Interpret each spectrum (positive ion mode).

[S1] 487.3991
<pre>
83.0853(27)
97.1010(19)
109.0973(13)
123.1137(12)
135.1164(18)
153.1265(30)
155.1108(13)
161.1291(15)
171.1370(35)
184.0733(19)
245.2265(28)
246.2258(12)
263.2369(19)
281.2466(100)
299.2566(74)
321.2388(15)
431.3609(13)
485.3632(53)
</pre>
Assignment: Ion C28H55O6+, likely [M+H]+ of C28H54O6; structure open. Class: Fatty Acyls. RT 10.3 min.
Peaks: m/z 83.0853 C6H11+ | m/z 97.1010 C7H13+ | m/z 135.1164 C10H15+ | m/z 153.1265 C10H17O+ | m/z 171.1370 C10H19O2+ | m/z 184.0733 C9H12O4+• | m/z 245.2265 C18H29+ | m/z 263.2369 C18H31O+ | m/z 281.2466 C18H33O2+ | m/z 299.2566 C18H35O3+

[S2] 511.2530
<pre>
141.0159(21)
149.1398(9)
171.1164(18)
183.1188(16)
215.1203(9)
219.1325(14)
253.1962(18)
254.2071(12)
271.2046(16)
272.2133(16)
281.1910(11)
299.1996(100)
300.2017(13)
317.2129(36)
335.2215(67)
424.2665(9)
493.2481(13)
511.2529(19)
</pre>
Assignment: Ion formula C26H39O10+; adduct and structure open. RT 4.3 min.
Peaks: m/z 171.1164 C13H15+ | m/z 271.2046 C19H27O+ | m/z 272.2133 C19H28O+• | m/z 299.1996 C20H27O2+ | m/z 335.2215 C20H31O4+ | m/z 511.2529 precursor

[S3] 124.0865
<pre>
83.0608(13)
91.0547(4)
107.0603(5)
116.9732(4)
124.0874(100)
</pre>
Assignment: Ion formula C6H10N3+; adduct and structure open. RT 12.4 min.
Peaks: m/z 83.0608 C4H7N2+ (C2H3N lost) | m/z 107.0603 C6H7N2+ (NH3 lost) | m/z 124.0874 precursor

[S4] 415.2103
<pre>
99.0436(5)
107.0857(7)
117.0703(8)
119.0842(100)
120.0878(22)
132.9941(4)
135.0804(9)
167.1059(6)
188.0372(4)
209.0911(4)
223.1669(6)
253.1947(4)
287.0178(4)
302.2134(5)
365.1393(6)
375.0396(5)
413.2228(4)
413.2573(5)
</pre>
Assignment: Ion formula C24H31O6+; adduct and structure open. RT 6.7 min.
Peaks: m/z 99.0436 C5H7O2+ | m/z 107.0857 C8H11+ | m/z 117.0703 C9H9+ | m/z 119.0842 C9H11+ | m/z 135.0804 C9H11O+ | m/z 167.1059 C10H15O2+

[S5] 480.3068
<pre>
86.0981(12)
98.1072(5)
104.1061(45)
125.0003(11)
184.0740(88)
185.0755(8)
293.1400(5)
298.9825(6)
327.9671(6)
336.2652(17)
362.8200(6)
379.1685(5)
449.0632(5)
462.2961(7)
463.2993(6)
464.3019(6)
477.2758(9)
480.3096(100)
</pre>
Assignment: [M+H]+ of LPC 15:1, C23H46NO7P (rule-based lipid annotation). RT 7.1 min.
Peaks: m/z 104.1061 C5H14NO+ | m/z 125.0003 C2H6O4P+ | m/z 336.2652 C17H39NO3P+ | m/z 462.2961 C23H45NO6P+ (H2O lost) | m/z 480.3096 precursor

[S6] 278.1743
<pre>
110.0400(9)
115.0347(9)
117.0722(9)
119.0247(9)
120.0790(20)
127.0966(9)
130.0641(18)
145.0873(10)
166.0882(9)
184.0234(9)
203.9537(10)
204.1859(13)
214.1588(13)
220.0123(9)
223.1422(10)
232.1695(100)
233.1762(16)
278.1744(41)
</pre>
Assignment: Ion formula C16H24NO3+; adduct and structure open. RT 4.1 min.
Peaks: m/z 130.0641 C9H8N+ | m/z 204.1859 C15H24+• | m/z 214.1588 C15H20N+ (CH2O2 + H2O lost) | m/z 232.1695 C15H22NO+ (CH2O2 lost) | m/z 233.1762 C15H23NO+• | m/z 278.1744 precursor

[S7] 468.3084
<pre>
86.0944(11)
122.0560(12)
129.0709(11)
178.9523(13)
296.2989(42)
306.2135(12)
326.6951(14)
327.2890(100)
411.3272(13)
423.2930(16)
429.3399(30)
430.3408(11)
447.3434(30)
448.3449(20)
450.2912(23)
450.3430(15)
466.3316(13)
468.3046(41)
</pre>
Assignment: Fragments are those of a lysophosphatidylethanolamine. Mass fits LPE 17:0, C22H46NO7P, as [M+H]+. The spectrum gives chain length, not branching or attachment site. RT 8.2 min.
Peaks: m/z 327.2890 C20H39O3+ | m/z 468.3046 precursor

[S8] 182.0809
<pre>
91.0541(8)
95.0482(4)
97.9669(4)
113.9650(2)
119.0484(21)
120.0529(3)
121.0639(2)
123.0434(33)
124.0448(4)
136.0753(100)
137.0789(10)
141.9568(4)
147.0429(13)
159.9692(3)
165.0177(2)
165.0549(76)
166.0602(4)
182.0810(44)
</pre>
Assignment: Ion formula C9H12NO3+; adduct and structure open. Class: Carboxylic acids and derivatives. RT 0.6 min.
Peaks: m/z 91.0541 C7H7+ (C2H5NO3 lost) | m/z 95.0482 C6H7O+ (C3H5NO2 lost) | m/z 119.0484 C8H7O+ (CH5NO2 lost) | m/z 123.0434 C7H7O2+ (C2H5NO lost) | m/z 136.0753 C8H10NO+ (CH2O2 lost) | m/z 147.0429 C9H7O2+ (H2O + NH3 lost) | m/z 165.0549 C9H9O3+ (NH3 lost) | m/z 182.0810 precursor

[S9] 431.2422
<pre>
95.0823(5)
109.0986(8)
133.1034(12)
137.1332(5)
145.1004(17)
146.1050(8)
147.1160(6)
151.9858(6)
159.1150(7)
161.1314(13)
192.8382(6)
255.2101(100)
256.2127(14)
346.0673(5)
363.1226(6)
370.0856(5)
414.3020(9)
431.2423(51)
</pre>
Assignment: Ion formula C25H35O6+; adduct and structure open. RT 5.5 min.
Peaks: m/z 145.1004 C11H13+ | m/z 147.1160 C11H15+ | m/z 161.1314 C12H17+ | m/z 255.2101 C19H27+ | m/z 431.2423 precursor

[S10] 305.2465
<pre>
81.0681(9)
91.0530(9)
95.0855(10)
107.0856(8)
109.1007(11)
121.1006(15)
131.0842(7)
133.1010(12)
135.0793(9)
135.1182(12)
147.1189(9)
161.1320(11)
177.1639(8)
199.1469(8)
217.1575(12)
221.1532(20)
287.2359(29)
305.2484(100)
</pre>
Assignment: Ion formula C20H33O2+; adduct and structure open. RT 9.9 min.
Peaks: m/z 91.0530 C7H7+ | m/z 95.0855 C7H11+ | m/z 107.0856 C8H11+ | m/z 109.1007 C8H13+ | m/z 121.1006 C9H13+ | m/z 133.1010 C10H13+ | m/z 135.0793 C9H11O+ | m/z 161.1320 C12H17+ | m/z 177.1639 C13H21+ | m/z 217.1575 C15H21O+ (C5H12O lost) | m/z 221.1532 C14H21O2+ (C6H12 lost) | m/z 287.2359 C20H31O+ (H2O lost) | m/z 305.2484 precursor

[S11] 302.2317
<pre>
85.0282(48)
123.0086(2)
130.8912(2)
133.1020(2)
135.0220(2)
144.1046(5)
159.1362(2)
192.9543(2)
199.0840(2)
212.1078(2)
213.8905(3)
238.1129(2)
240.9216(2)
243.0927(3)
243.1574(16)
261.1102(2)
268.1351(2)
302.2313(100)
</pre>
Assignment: Ion formula C16H32NO4+; adduct and structure open. Class: Fatty Acyls. RT 4.7 min.
Peaks: m/z 85.0282 C4H5O2+ | m/z 302.2313 precursor

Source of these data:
Source: Homo sapiens
Acquired on: maXis 4G
Preparation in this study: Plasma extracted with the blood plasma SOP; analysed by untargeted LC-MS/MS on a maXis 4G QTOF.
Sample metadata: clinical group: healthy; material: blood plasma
Title: Nobel twin study blood plasma
Accession: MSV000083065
